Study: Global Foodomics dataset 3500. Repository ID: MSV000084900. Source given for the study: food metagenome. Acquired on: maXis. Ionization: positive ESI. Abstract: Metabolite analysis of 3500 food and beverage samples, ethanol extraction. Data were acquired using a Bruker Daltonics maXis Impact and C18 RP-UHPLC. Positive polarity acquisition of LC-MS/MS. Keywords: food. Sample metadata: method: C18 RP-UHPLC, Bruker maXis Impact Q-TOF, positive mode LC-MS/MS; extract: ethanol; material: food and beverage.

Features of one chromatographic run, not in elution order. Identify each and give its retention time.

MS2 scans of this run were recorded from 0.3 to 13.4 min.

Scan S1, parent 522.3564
strong (>30%): 184.0740 [C5H15NO4P+]
medium (5-30%): 104.1080 [C5H14NO+] 125.0004 [C2H6O4P+] 185.0771 522.3572 [C26H53NO7P+ precursor]
weak (<5%): 86.0964 258.1108 [C8H21NO6P+] 339.2906 504.3421
Which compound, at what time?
LPC 18:1, C26H52NO7P, [M+H]+; lysophosphatidylcholine by its class-specific fragments. Elutes at 7.2 min.

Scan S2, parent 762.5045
strong (>30%): 120.9664 164.0089 [C2H8NNaO4P+] 599.5034 621.4843 622.4897 719.4636 [C39H69NaO8P+ (loss of C2H5N)] 762.5030 [C41H74NNaO8P+ precursor]
medium (5-30%): 226.9505 600.5060 720.4692
Identity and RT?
The ion is C41H74NNaO8P+. Likely class: Glycerophospholipids. (p = 0.95). Elutes at 13.1 min.

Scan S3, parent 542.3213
strong (>30%): 483.2502 [C23H41NaO7P+ (loss of C3H9N)] 484.2503
medium (5-30%): 104.1080 [C5H14NO+] 146.9809 337.2717 [C19H38NaO3+] 542.3203 [C26H50NNaO7P+ precursor]
weak (<5%): 86.0979 483.1734 485.2489
Identity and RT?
Likely formula C26H50NO7P ([M+Na]+, ion C26H50NNaO7P+). Likely class: Glycerophospholipids. (p = 0.99). Elutes at 6.8 min.

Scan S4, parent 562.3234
strong (>30%): 136.0759 [C8H10NO+] 185.1655 [C10H21N2O+] 213.1599 [C11H21N2O2+] 284.1971 [C14H26N3O3+]
medium (5-30%): 116.0712 [C5H10NO2+] 207.1130 [C11H15N2O2+] 214.1631 279.1349 [C14H19N2O4+] 285.2006 379.0803
Identity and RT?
The ion is C26H45N5NaO7+. This ion alone may not settle the call. (p = 0.95). Elutes at 3.6 min.

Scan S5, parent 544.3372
strong (>30%): 485.2663 [C23H43NaO7P+ (loss of C3H9N)] 486.2697
medium (5-30%): 104.1071 [C5H14NO+] 339.2899 [C21H39O3+] 487.2703 544.3416 [C26H52NNaO7P+ precursor]
weak (<5%): 86.0962 146.9779
What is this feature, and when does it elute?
Likely formula C26H52NO7P ([M+Na]+, ion C26H52NNaO7P+). Likely class: Glycerophospholipids. (p = 0.98). Elutes at 7.2 min.

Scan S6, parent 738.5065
strong (>30%): 597.4881 598.4915
medium (5-30%): 263.2377 [C18H31O+] 599.4943
weak (<5%): 121.1013 261.2202 304.2616 306.2795 335.2610 337.2735
Annotation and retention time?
[M+H]+ of PE 36:5, C41H72NO8P (rule-based lipid annotation). Elutes at 10.1 min.

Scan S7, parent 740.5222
strong (>30%): 599.5044 [C39H67O4+] 600.5088
medium (5-30%): 263.2353 306.2800 [C20H36NO+] 337.2726 601.5071
weak (<5%): 81.0704 109.1036 149.1327 245.2238
Annotation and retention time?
Level 3: PE 36:4 | C41H74NO8P | [M+H]+. Elutes at 11.1 min.

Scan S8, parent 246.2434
strong (>30%): 246.2424 [C14H32NO2+ precursor]
medium (5-30%): 88.0767 106.0862 228.2325 [C14H30NO+ (loss of H2O)]
weak (<5%): 102.0934 184.2047 202.2131 229.2381
Annotation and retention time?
The ion is C14H32NO2+. Likely class: Fatty Acyls. (p = 1.00). Elutes at 5.0 min.

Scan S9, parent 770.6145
strong (>30%): 262.2538 [C18H32N+] 572.5395
medium (5-30%): 263.2563 280.2636 [C18H34NO+] 560.5417 [C37H70NO2+] 573.5439 574.5555 [C38H72NO2+] 590.5502 [C38H72NO3+] 591.5548 752.6036 [C44H82NO8+ (loss of H2O)]
Which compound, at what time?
[M+H]+ of HexCer 38:2;O3, C44H83NO9. (p = 0.99). Elutes at 11.0 min.

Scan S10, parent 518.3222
strong (>30%): 459.2487 [C21H41NaO7P+ (loss of C3H9N)]
medium (5-30%): 104.1076 [C5H14NO+] 146.9824 [C2H5NaO4P+] 313.2727 460.2516 461.2547 518.3253 [C24H50NNaO7P+ precursor]
weak (<5%): 176.9894 314.2785 415.2193
What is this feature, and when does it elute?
[M+Na]+ of LPC 16:0, C24H50NO7P. (p = 0.96). Elutes at 7.0 min.

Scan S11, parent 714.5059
strong (>30%): 573.4883 [C37H65O4+] 574.4915
medium (5-30%): 121.0996 158.9677 200.9519 226.9521 313.2772 335.2575 575.4911
weak (<5%): 282.2785
What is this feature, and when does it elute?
Lipid: PE 34:3 (C39H72NO8P, [M+H]+). Elutes at 13.1 min.

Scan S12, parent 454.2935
strong (>30%): 313.2745 [C19H37O3+]
medium (5-30%): 282.2793 [C18H36NO+] 314.2781
weak (<5%): 98.9854 283.2839 315.2819
Which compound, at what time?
Lipid: LPE 16:0 (C21H44NO7P, [M+H]+). Elutes at 7.0 min.

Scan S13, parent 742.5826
strong (>30%): 262.2533 [C18H32N+]
medium (5-30%): 250.2539 [C17H32N+] 263.2566 280.2628 532.5093 [C35H66NO2+] 544.5098 [C36H66NO2+] 545.5126 562.5208 [C36H68NO3+] 563.5234 724.5706
What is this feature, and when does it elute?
Likely formula C42H79NO9 ([M+H]+, ion C42H80NO9+). Likely class: Sphingolipids. (p = 1.00). Elutes at 10.5 min.

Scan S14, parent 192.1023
strong (>30%): 148.0763 [C9H10NO+ (loss of C2H4O)] 149.0833 [C9H11NO+•] 177.0787 [C10H11NO2+•]
medium (5-30%): 176.0709 [C10H10NO2+ (loss of CH4)] 178.0826 192.1026 [C11H14NO2+ precursor]
Annotation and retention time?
The ion is C11H14NO2+. (p = 0.99). Elutes at 0.6 min.

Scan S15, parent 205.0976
strong (>30%): 118.0657 [C8H8N+ (*c1c[nH]c2ccccc12)] 132.0813 [C9H10N+ (*Cc1c[nH]c2ccccc12)] 143.0732 [C10H9N+•] 144.0808 [C10H10N+ (loss of CH3NO2)] 146.0605 [C9H8NO+ (loss of C2H5NO)]
medium (5-30%): 115.0545 [C9H7+ (loss of C2H6N2O2)] 130.0653 [C9H8N+ indolylmethyl (quinolinium)] 142.0657 [C10H8N+ (loss of CH5NO2)] 159.0923 [C10H11N2+ tryptophan immonium] 170.0607 [C11H8NO+ (loss of H2O + NH3)]
Identity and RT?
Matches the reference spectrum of Tryptophan. Formula C11H12N2O2, ion [M+H]+, structure NC(Cc1c[nH]c2ccccc12)C(=O)O. Class: Organoheterocyclic compounds > Indoles and derivatives. Elutes at 0.9 min.

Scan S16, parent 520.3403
strong (>30%): 184.0738 [C5H15NO4P+]
medium (5-30%): 104.1074 [C5H14NO+] 125.0006 [C2H6O4P+] 185.0777 520.3397 [C26H51NO7P+ precursor]
weak (<5%): 86.0965 258.1100 337.2722 502.3286
What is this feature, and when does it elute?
Lipid: LPC 18:2 (C26H50NO7P, [M+H]+). Elutes at 6.8 min.

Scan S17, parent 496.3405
strong (>30%): 184.0739 [C5H15NO4P+]
medium (5-30%): 104.1078 [C5H14NO+] 125.0004 [C2H6O4P+] 185.0768 313.2751 [C19H37O3+] 496.3394 [C24H51NO7P+ precursor]
weak (<5%): 86.0976 [C5H12N+] 258.1109 478.3286
Which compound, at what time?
Fragments are those of a lysophosphatidylcholine. Mass fits LPC 16:0, C24H50NO7P, as [M+H]+. Elutes at 7.0 min.
